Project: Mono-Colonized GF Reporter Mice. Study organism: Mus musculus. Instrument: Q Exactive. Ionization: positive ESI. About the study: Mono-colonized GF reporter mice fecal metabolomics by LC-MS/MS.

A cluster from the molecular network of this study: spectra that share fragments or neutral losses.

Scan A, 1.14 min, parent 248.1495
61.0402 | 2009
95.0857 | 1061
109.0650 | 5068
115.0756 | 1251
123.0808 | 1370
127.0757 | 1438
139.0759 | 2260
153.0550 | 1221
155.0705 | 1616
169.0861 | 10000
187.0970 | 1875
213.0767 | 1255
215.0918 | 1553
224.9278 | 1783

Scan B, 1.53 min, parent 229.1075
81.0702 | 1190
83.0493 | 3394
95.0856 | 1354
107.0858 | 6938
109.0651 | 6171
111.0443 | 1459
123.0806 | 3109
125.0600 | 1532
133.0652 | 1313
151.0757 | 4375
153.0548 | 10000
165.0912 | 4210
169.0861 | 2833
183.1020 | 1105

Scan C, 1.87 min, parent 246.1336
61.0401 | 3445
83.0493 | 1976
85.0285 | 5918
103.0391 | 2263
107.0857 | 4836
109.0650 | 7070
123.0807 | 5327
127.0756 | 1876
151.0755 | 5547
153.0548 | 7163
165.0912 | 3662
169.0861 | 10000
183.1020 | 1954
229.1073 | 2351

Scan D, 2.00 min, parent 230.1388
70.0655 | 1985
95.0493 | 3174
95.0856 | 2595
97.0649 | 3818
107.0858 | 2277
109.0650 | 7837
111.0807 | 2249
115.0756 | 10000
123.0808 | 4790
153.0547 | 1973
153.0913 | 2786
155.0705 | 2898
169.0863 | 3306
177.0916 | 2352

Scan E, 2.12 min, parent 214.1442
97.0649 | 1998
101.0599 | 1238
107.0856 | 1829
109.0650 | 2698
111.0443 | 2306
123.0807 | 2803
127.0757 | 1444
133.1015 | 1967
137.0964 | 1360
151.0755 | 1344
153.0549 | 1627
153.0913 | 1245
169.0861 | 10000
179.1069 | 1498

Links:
E to C: +31.9894, +O2
B to C: +17.0261, +H3N
C to A: +2.0159, +H2
E to D: +15.9945, +O

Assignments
C: Lipid: CAR 4:1;O (C11H19NO5, [M+H]+).
E: Main product ions: 169.0861 C9H13O3+, 133.1015 C10H13+, 111.0443 C6H7O2+, 109.0650 C7H9O+, 107.0856 C8H11+, 97.0649 C6H9O+. The ion is C11H20NO3+. Confidence 0.99.
B: Ion C11H17O5+, likely [M+H]+ of C11H16O5; structure open.
A: Ion C11H22NO5+, likely [M+NH4]+ of C11H18O5; structure open.
D: The ion is C11H20NO4+. Confidence 0.99.
